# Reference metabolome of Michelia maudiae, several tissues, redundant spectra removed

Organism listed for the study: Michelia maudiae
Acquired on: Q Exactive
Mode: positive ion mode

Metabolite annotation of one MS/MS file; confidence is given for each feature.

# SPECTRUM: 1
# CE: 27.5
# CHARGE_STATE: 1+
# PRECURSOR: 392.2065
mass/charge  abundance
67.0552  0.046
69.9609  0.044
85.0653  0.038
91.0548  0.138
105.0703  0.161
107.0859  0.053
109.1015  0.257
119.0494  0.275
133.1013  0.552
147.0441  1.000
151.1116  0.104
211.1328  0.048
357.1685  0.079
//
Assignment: C21H30NO6+; most likely C21H26O6 as [M+NH4]+. No structure assigned. Confidence 0.98.
Assigned peaks: 67.0552 C5H7+; 91.0548 C7H7+; 105.0703 C8H9+; 107.0859 C8H11+; 109.1015 C8H13+; 119.0494 C8H7O+; 133.1013 C10H13+; 147.0441 C9H7O2+; 151.1116 C10H15O+; 211.1328 C12H19O3+

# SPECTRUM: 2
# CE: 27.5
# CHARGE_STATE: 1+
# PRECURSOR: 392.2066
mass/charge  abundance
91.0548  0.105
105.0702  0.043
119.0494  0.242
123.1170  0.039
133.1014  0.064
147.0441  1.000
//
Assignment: Ion formula C21H30NO6+; adduct and structure open. Confidence 1.00.
Assigned peaks: 91.0548 C7H7+; 105.0702 C8H9+; 119.0494 C8H7O+; 133.1014 C10H13+; 147.0441 C9H7O2+

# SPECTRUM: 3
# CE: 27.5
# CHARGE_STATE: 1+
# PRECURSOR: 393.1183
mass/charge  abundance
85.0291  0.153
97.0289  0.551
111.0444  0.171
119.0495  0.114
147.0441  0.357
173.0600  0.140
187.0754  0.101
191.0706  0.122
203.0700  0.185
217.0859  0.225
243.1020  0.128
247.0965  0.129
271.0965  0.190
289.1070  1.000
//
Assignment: Ion formula probably C19H21O9+. Confidence 0.90.
Assigned peaks: 85.0291 C4H5O2+; 97.0289 C5H5O2+; 111.0444 C6H7O2+; 119.0495 C8H7O+; 147.0441 C9H7O2+; 173.0600 C11H9O2+; 187.0754 C12H11O2+; 191.0706 C11H11O3+; 203.0700 C12H11O3+; 217.0859 C13H13O3+; 243.1020 C15H15O3+; 247.0965 C14H15O4+; 271.0965 C16H15O4+; 289.1070 C16H17O5+

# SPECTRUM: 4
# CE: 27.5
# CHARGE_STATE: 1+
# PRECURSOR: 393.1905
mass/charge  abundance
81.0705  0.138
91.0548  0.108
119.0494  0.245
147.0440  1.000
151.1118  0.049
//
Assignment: Ion formula probably C21H29O7+. Confidence 0.85.
Assigned peaks: 81.0705 C6H9+; 91.0548 C7H7+; 119.0494 C8H7O+; 147.0440 C9H7O2+; 151.1118 C10H15O+

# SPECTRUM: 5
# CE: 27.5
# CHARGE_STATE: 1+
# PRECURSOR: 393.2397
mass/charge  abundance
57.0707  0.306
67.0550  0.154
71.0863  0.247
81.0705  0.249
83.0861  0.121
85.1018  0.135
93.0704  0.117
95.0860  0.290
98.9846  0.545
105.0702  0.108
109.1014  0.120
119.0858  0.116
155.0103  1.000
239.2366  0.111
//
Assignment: Ion formula C19H38O6P+; adduct and structure open. Confidence 1.00.
Assigned peaks: 57.0707 C4H9+; 67.0550 C5H7+; 71.0863 C5H11+; 81.0705 C6H9+; 83.0861 C6H11+; 85.1018 C6H13+; 93.0704 C7H9+; 95.0860 C7H11+; 98.9846 H4O4P+; 105.0702 C8H9+; 109.1014 C8H13+; 119.0858 C9H11+; 155.0103 C3H8O5P+; 239.2366 C16H31O+
Structure candidates for C19H37O6P [M+H]+, most likely first: CPA(16:0/0:0), CCCCCCCCCCCCCCCC(=O)OCC1COP(=O)(O)O1 (0.30); none of these (0.70)

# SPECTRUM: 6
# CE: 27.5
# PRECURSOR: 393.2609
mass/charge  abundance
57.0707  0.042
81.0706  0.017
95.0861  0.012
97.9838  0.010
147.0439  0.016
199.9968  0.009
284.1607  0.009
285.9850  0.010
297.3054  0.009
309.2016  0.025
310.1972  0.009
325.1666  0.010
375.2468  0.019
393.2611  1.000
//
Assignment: Unknown.

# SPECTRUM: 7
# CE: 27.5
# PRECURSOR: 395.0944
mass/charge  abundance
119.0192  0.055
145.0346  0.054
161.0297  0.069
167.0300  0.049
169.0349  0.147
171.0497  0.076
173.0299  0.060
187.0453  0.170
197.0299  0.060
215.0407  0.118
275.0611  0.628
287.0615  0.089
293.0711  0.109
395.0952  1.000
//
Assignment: No confident match or formula.

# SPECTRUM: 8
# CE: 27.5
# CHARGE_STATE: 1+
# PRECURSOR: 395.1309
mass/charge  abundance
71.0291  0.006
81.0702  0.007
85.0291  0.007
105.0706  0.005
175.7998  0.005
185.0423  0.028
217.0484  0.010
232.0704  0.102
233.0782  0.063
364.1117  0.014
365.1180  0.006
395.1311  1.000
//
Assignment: Neutral formula C17H24O9 ([M+Na]+); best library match Syringin, SMILES COc1cc(C=CCO)cc(OC)c1OC1OC(CO)C(O)C(O)C1O. Isomers are not excluded.
Assigned peaks: 185.0423 C6H10NaO5+; 232.0704 C11H13NaO4+•; 233.0782 C11H14NaO4+; 395.1311 C17H24NaO9+ precursor

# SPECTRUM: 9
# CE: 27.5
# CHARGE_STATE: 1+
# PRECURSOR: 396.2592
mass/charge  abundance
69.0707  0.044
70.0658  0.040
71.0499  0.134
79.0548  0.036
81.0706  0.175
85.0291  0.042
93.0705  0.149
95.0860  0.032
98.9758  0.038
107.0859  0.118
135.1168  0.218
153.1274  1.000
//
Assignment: Ion formula C18H38NO8+; adduct and structure open. Confidence 0.91.
Assigned peaks: 69.0707 C5H9+; 71.0499 C4H7O+; 81.0706 C6H9+; 85.0291 C4H5O2+; 93.0705 C7H9+; 107.0859 C8H11+; 135.1168 C10H15+; 153.1274 C10H17O+

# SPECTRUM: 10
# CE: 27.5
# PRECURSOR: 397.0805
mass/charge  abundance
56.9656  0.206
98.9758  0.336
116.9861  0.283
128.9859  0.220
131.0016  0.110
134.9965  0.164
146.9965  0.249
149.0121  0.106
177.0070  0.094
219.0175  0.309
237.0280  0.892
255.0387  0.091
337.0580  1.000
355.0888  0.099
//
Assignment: Not annotated.

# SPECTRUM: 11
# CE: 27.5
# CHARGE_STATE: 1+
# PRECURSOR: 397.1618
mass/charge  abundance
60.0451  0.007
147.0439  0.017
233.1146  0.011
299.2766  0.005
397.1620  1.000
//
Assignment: Ion formula C21H26NaO6+; adduct and structure open. Confidence 0.94.
Assigned peaks: 147.0439 C9H7O2+; 233.1146 C12H18NaO3+; 397.1620 C21H26NaO6+ precursor

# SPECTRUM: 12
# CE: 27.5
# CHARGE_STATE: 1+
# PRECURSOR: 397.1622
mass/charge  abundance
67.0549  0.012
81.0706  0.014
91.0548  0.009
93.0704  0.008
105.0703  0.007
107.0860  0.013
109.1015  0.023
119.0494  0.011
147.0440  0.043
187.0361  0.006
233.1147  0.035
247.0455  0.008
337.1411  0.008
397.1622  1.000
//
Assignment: C21H26NaO6+; most likely C21H26O6 as [M+Na]+. No structure assigned. Confidence 0.96.
Assigned peaks: 67.0549 C5H7+; 81.0706 C6H9+; 91.0548 C7H7+; 93.0704 C7H9+; 105.0703 C8H9+; 107.0860 C8H11+; 109.1015 C8H13+; 119.0494 C8H7O+; 147.0440 C9H7O2+; 187.0361 C9H8NaO3+; 233.1147 C12H18NaO3+; 337.1411 C19H22NaO4+ (C2H4O2 lost); 397.1622 C21H26NaO6+ precursor

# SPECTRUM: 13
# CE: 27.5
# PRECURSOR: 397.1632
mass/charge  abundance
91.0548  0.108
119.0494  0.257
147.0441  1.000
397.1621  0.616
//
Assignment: Unassigned.

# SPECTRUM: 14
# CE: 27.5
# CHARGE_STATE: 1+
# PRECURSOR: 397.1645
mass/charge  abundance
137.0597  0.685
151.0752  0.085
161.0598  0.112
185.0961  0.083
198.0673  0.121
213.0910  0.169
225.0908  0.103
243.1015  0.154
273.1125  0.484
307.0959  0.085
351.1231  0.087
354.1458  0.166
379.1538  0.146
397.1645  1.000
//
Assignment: Ion formula C23H25O6+; adduct and structure open. Confidence 0.98.
Assigned peaks: 137.0597 C8H9O2+; 151.0752 C9H11O2+; 161.0598 C10H9O2+; 185.0961 C13H13O+; 198.0673 C13H10O2+•; 213.0910 C14H13O2+; 225.0908 C15H13O2+; 243.1015 C15H15O3+; 273.1125 C16H17O4+; 307.0959 C19H15O4+ (C4H10O2 lost); 351.1231 C21H19O5+ (C2H6O lost); 354.1458 C21H22O5+•; 379.1538 C23H23O5+ (H2O lost); 397.1645 C23H25O6+ precursor

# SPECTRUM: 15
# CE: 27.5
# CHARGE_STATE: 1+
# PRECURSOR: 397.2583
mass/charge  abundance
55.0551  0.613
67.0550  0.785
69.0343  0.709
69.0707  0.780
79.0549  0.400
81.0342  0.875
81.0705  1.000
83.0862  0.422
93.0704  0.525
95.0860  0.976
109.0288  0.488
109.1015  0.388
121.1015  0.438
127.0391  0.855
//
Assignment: Ion formula C22H37O6+; adduct and structure open. Confidence 0.97.
Assigned peaks: 55.0551 C4H7+; 67.0550 C5H7+; 69.0343 C4H5O+; 69.0707 C5H9+; 79.0549 C6H7+; 81.0342 C5H5O+; 81.0705 C6H9+; 83.0862 C6H11+; 93.0704 C7H9+; 95.0860 C7H11+; 109.0288 C6H5O2+; 109.1015 C8H13+; 121.1015 C9H13+; 127.0391 C6H7O3+

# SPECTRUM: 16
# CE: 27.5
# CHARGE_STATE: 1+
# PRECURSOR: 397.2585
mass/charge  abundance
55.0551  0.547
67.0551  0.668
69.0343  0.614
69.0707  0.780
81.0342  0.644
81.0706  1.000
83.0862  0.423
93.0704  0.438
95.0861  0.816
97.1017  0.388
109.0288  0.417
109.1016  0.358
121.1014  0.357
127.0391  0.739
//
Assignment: Ion formula C22H37O6+; adduct and structure open. Confidence 0.97.
Assigned peaks: 55.0551 C4H7+; 67.0551 C5H7+; 69.0343 C4H5O+; 69.0707 C5H9+; 81.0342 C5H5O+; 81.0706 C6H9+; 83.0862 C6H11+; 93.0704 C7H9+; 95.0861 C7H11+; 97.1017 C7H13+; 109.0288 C6H5O2+; 109.1016 C8H13+; 121.1014 C9H13+; 127.0391 C6H7O3+

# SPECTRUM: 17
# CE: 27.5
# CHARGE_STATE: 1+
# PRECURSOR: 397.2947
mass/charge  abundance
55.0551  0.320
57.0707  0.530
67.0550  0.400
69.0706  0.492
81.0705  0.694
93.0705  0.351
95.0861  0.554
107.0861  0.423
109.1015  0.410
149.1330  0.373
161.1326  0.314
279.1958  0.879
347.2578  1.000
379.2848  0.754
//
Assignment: Ion formula C23H41O5+; adduct and structure open. Confidence 1.00.
Assigned peaks: 55.0551 C4H7+; 57.0707 C4H9+; 67.0550 C5H7+; 69.0706 C5H9+; 81.0705 C6H9+; 93.0705 C7H9+; 95.0861 C7H11+; 107.0861 C8H11+; 109.1015 C8H13+; 149.1330 C11H17+; 161.1326 C12H17+; 279.1958 C17H27O3+; 347.2578 C22H35O3+ (CH6O2 lost); 379.2848 C23H39O4+ (H2O lost)

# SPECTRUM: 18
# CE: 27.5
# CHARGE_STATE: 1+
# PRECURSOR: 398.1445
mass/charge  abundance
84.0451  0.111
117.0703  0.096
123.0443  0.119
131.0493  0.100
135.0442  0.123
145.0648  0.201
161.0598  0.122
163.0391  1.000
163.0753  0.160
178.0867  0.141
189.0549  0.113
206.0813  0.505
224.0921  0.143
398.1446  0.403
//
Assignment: Ion formula probably C18H24NO9+. Confidence 0.57.
Assigned peaks: 84.0451 C4H6NO+; 117.0703 C9H9+; 123.0443 C7H7O2+; 131.0493 C9H7O+; 135.0442 C8H7O2+; 145.0648 C10H9O+; 161.0598 C10H9O2+; 163.0391 C9H7O3+; 163.0753 C10H11O2+; 178.0867 C10H12NO2+; 189.0549 C11H9O3+; 206.0813 C11H12NO3+; 224.0921 C11H14NO4+; 398.1446 C18H24NO9+ precursor

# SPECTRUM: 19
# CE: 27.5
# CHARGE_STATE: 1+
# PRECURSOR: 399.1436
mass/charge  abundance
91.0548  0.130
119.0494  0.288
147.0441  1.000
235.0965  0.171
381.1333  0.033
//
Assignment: Ion formula C22H23O7+; adduct and structure open. Confidence 0.99.
Assigned peaks: 91.0548 C7H7+; 119.0494 C8H7O+; 147.0441 C9H7O2+; 235.0965 C13H15O4+
Structure candidates for C22H22O7 [M+H]+, most likely first: O=C(C=Cc1ccc(O)cc1)OCC(CO)COC(=O)C=Cc1ccc(O)cc1 (in silico) (0.11); O=C(C=Cc1ccc(O)cc1)OCC(CCO)OC(=O)C=Cc1ccc(O)cc1 (in silico) (0.04); none of these (0.85)

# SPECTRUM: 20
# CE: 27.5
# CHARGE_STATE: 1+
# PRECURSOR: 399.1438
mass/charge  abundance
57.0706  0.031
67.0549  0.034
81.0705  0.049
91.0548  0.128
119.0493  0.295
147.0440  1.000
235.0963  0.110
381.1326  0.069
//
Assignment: Ion formula C22H23O7+; adduct and structure open. Likely class: Cinnamic acids and derivatives. Confidence 0.99.
Assigned peaks: 81.0705 C6H9+; 91.0548 C7H7+; 119.0493 C8H7O+; 147.0440 C9H7O2+; 235.0963 C13H15O4+; 381.1326 C22H21O6+ (H2O lost)
Structure candidates for C22H22O7 [M+H]+, most likely first: O=C(C=Cc1ccc(O)cc1)OCC(CO)COC(=O)C=Cc1ccc(O)cc1 (in silico) (0.11); O=C(C=Cc1ccc(O)cc1)OCC(CCO)OC(=O)C=Cc1ccc(O)cc1 (in silico) (0.04); none of these (0.85)

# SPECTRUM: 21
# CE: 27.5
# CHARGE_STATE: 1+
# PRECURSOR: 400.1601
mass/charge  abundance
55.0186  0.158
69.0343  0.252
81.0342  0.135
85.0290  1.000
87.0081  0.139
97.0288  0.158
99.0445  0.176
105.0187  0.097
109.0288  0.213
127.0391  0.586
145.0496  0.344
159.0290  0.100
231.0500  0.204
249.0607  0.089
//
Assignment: C18H26NO9+; most likely C18H22O9 as [M+NH4]+. No structure assigned. Likely class: Organooxygen compounds. Confidence 0.99.
Assigned peaks: 55.0186 C3H3O+; 69.0343 C4H5O+; 81.0342 C5H5O+; 85.0290 C4H5O2+; 87.0081 C3H3O3+; 97.0288 C5H5O2+; 99.0445 C5H7O2+; 105.0187 C3H5O4+; 109.0288 C6H5O2+; 127.0391 C6H7O3+; 145.0496 C6H9O4+; 159.0290 C6H7O5+; 231.0500 C9H11O7+; 249.0607 C9H13O8+
Structure candidates for C18H22O9 [M+NH4]+, most likely first: C=CCc1ccc(OC2OC(COC(=O)CC(=O)O)C(O)C(O)C2O)cc1 (in silico) (0.18); none of these (0.82)

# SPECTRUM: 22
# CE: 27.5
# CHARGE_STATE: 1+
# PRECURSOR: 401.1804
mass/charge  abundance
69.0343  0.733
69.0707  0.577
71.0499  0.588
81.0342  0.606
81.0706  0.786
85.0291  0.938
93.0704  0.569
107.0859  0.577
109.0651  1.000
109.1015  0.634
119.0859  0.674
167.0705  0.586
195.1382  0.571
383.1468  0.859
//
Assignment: C19H29O9+; most likely C19H28O9 as [M+H]+. No structure assigned. Confidence 0.94.
Assigned peaks: 69.0343 C4H5O+; 69.0707 C5H9+; 71.0499 C4H7O+; 81.0342 C5H5O+; 81.0706 C6H9+; 85.0291 C4H5O2+; 93.0704 C7H9+; 107.0859 C8H11+; 109.0651 C7H9O+; 109.1015 C8H13+; 119.0859 C9H11+; 167.0705 C9H11O3+; 195.1382 C12H19O2+

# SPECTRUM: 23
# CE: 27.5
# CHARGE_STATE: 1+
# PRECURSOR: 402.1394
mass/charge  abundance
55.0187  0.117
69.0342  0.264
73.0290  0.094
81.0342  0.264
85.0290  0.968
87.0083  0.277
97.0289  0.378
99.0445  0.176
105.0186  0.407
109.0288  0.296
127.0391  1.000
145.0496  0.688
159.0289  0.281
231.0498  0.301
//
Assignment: C17H24NO10+; most likely C17H20O10 as [M+NH4]+. No structure assigned. Confidence 0.96.
Assigned peaks: 55.0187 C3H3O+; 69.0342 C4H5O+; 73.0290 C3H5O2+; 81.0342 C5H5O+; 85.0290 C4H5O2+; 87.0083 C3H3O3+; 97.0289 C5H5O2+; 99.0445 C5H7O2+; 105.0186 C3H5O4+; 109.0288 C6H5O2+; 127.0391 C6H7O3+; 145.0496 C6H9O4+; 159.0289 C6H7O5+; 231.0498 C9H11O7+

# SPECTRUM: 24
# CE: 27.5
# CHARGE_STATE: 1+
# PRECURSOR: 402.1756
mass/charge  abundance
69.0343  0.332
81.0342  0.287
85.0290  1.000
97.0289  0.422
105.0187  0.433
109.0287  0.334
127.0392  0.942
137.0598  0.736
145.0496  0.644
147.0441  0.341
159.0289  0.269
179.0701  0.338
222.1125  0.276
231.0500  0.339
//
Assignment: Ion formula C18H28NO9+; adduct and structure open. Confidence 1.00.
Assigned peaks: 69.0343 C4H5O+; 81.0342 C5H5O+; 85.0290 C4H5O2+; 97.0289 C5H5O2+; 105.0187 C3H5O4+; 109.0287 C6H5O2+; 127.0392 C6H7O3+; 137.0598 C8H9O2+; 145.0496 C6H9O4+; 147.0441 C9H7O2+; 159.0289 C6H7O5+; 179.0701 C10H11O3+; 222.1125 C12H16NO3+; 231.0500 C9H11O7+

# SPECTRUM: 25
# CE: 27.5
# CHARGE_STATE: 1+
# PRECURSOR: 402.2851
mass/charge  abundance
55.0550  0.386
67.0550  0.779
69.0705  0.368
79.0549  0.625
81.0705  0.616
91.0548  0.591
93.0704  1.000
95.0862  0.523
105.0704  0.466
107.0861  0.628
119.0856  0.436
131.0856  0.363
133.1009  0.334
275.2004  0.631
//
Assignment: C21H40NO6+; most likely C21H36O6 as [M+NH4]+. No structure assigned. Confidence 0.94.
Assigned peaks: 55.0550 C4H7+; 67.0550 C5H7+; 69.0705 C5H9+; 79.0549 C6H7+; 81.0705 C6H9+; 91.0548 C7H7+; 93.0704 C7H9+; 95.0862 C7H11+; 105.0704 C8H9+; 107.0861 C8H11+; 119.0856 C9H11+; 131.0856 C10H11+; 133.1009 C10H13+; 275.2004 C18H27O2+

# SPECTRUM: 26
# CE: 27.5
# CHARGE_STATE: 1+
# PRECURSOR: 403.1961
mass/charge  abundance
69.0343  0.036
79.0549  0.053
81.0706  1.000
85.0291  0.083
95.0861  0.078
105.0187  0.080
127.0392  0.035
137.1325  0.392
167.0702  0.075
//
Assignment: C19H31O9+; most likely C19H30O9 as [M+H]+. No structure assigned. Confidence 0.96.
Assigned peaks: 79.0549 C6H7+; 81.0706 C6H9+; 85.0291 C4H5O2+; 95.0861 C7H11+; 105.0187 C3H5O4+; 137.1325 C10H17+; 167.0702 C9H11O3+
Structure candidates for C19H30O9 [M+H]+, most likely first: C=CC(C)(CCC=C(C)C)OC1OC(COC(=O)CC(=O)O)C(O)C(O)C1O (0.21); CC(C)=CCCC(C)=CCOC1OC(COC(=O)CC(=O)O)C(O)C(O)C1O (0.08); none of these (0.71)

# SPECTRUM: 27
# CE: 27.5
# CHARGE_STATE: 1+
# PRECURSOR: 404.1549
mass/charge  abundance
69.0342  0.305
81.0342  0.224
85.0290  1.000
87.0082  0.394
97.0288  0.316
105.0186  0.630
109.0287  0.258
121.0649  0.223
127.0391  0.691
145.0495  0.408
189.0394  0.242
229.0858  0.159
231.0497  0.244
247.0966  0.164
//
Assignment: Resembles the [M+NH4]+ spectrum of a known compound (Cc1cc(OC2OC(COC(=O)CC(=O)O)C(O)C(O)C2O)c(C(C)C)cc1O, m/z 432.1864); the precursor differs by -C2H4. (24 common, 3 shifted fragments) Likely C17H22O10, observed as [M+NH4]+. The scaffold is a hypothesis.
Assigned peaks: 69.0342 C4H5O+; 81.0342 C5H5O+; 85.0290 C4H5O2+; 87.0082 C3H3O3+; 97.0288 C5H5O2+; 105.0186 C3H5O4+; 109.0287 C6H5O2+; 121.0649 C8H9O+; 127.0391 C6H7O3+; 145.0495 C6H9O4+; 189.0394 C7H9O6+; 231.0497 C9H11O7+

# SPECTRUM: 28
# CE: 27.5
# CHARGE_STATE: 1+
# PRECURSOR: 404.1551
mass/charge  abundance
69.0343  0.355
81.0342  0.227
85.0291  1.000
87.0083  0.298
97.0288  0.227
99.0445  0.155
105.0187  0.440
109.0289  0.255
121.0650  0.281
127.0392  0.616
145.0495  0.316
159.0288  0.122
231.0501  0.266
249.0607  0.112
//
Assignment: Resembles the [M+NH4]+ spectrum of a known compound (Cc1cc(OC2OC(COC(=O)CC(=O)O)C(O)C(O)C2O)c(C(C)C)cc1O, m/z 432.1864); the precursor differs by -C2H4. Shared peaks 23, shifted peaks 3. Ion C17H26NO10+, neutral C17H22O10. Treat the relationship as a lead only.
Assigned peaks: 69.0343 C4H5O+; 81.0342 C5H5O+; 85.0291 C4H5O2+; 87.0083 C3H3O3+; 97.0288 C5H5O2+; 99.0445 C5H7O2+; 105.0187 C3H5O4+; 109.0289 C6H5O2+; 121.0650 C8H9O+; 127.0392 C6H7O3+; 145.0495 C6H9O4+; 159.0288 C6H7O5+; 231.0501 C9H11O7+

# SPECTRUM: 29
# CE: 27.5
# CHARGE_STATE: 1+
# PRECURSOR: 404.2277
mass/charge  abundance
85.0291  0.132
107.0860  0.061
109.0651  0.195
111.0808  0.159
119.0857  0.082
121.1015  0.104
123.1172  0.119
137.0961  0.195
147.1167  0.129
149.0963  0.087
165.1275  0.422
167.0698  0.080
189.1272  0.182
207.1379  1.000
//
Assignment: C19H34NO8+; most likely C19H30O8 as [M+NH4]+. No structure assigned. Confidence 0.97.
Assigned peaks: 85.0291 C4H5O2+; 107.0860 C8H11+; 109.0651 C7H9O+; 111.0808 C7H11O+; 119.0857 C9H11+; 121.1015 C9H13+; 123.1172 C9H15+; 137.0961 C9H13O+; 147.1167 C11H15+; 149.0963 C10H13O+; 165.1275 C11H17O+; 167.0698 C9H11O3+; 189.1272 C13H17O+; 207.1379 C13H19O2+
Structure candidates for C19H30O8 [M+NH4]+, most likely first: CC(=O)CCC1=C(C)C(=O)C(OC2OC(CO)C(O)C(O)C2O)CC1(C)C (0.07); CC(=O)C=CC12OC1(C)CC(OC1OC(CO)C(O)C(O)C1O)CC2(C)C (0.03); none of these (0.90)

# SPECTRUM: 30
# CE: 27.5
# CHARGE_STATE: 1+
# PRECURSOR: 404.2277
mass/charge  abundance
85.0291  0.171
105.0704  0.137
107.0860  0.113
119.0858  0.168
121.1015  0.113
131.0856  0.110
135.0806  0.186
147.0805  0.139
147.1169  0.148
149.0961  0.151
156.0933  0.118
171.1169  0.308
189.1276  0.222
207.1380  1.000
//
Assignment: Ion formula C19H34NO8+; adduct and structure open. Likely class: Prenol lipids. Confidence 1.00.
Assigned peaks: 85.0291 C4H5O2+; 105.0704 C8H9+; 107.0860 C8H11+; 119.0858 C9H11+; 121.1015 C9H13+; 131.0856 C10H11+; 135.0806 C9H11O+; 147.0805 C10H11O+; 147.1169 C11H15+; 149.0961 C10H13O+; 156.0933 C12H12+•; 171.1169 C13H15+; 189.1276 C13H17O+; 207.1380 C13H19O2+

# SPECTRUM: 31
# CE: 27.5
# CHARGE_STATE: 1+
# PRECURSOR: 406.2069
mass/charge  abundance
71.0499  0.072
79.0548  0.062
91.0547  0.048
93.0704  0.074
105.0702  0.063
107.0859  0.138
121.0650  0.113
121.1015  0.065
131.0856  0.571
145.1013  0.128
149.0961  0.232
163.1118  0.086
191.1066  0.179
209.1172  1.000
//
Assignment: C18H32NO9+; most likely C18H28O9 as [M+NH4]+. No structure assigned. Confidence 0.97.
Assigned peaks: 71.0499 C4H7O+; 79.0548 C6H7+; 91.0547 C7H7+; 93.0704 C7H9+; 105.0702 C8H9+; 107.0859 C8H11+; 121.0650 C8H9O+; 121.1015 C9H13+; 131.0856 C10H11+; 145.1013 C11H13+; 149.0961 C10H13O+; 163.1118 C11H15O+; 191.1066 C12H15O2+; 209.1172 C12H17O3+
Structure candidates for C18H28O9 [M+NH4]+, most likely first: CC=CC(CC1C(=O)CCC1CC(=O)O)OC1OC(CO)C(O)C(O)C1O (0.14); beta-Glucopyranosyl-11-hydroxyjasmonic acid, CC(C=CCC1C(=O)CCC1CC(=O)O)OC1OC(CO)C(O)C(O)C1O (0.14); O=C(O)CC1CCC(=O)C1CCC=CCOC1OC(CO)C(O)C(O)C1O (0.09); O=C(O)CC1CCC(=O)C1CC=CCCOC1C(CO)OC(O)C(O)C1O (0.05); none of these (0.58)

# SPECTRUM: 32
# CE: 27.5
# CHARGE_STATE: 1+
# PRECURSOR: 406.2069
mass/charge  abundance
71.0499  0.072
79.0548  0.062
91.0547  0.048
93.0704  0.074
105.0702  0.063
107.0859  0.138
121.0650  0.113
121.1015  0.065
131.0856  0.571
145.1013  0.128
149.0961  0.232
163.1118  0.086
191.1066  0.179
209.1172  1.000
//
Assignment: C18H32NO9+; most likely C18H28O9 as [M+NH4]+. No structure assigned. Confidence 0.97.
Assigned peaks: 71.0499 C4H7O+; 79.0548 C6H7+; 91.0547 C7H7+; 93.0704 C7H9+; 105.0702 C8H9+; 107.0859 C8H11+; 121.0650 C8H9O+; 121.1015 C9H13+; 131.0856 C10H11+; 145.1013 C11H13+; 149.0961 C10H13O+; 163.1118 C11H15O+; 191.1066 C12H15O2+; 209.1172 C12H17O3+
Structure candidates for C18H28O9 [M+NH4]+, most likely first: CC=CC(CC1C(=O)CCC1CC(=O)O)OC1OC(CO)C(O)C(O)C1O (0.14); beta-Glucopyranosyl-11-hydroxyjasmonic acid, CC(C=CCC1C(=O)CCC1CC(=O)O)OC1OC(CO)C(O)C(O)C1O (0.14); O=C(O)CC1CCC(=O)C1CCC=CCOC1OC(CO)C(O)C(O)C1O (0.09); O=C(O)CC1CCC(=O)C1CC=CCCOC1C(CO)OC(O)C(O)C1O (0.05); none of these (0.58)

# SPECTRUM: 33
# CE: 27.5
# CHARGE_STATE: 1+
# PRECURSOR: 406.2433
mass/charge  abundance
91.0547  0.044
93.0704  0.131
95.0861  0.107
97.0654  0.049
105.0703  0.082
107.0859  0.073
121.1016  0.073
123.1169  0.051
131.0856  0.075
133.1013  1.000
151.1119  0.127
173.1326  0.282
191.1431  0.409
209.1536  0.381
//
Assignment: C19H36NO8+; most likely C19H32O8 as [M+NH4]+. No structure assigned. Confidence 0.95.
Assigned peaks: 91.0547 C7H7+; 93.0704 C7H9+; 95.0861 C7H11+; 97.0654 C6H9O+; 105.0703 C8H9+; 107.0859 C8H11+; 121.1016 C9H13+; 123.1169 C9H15+; 131.0856 C10H11+; 133.1013 C10H13+; 151.1119 C10H15O+; 173.1326 C13H17+; 191.1431 C13H19O+; 209.1536 C13H21O2+
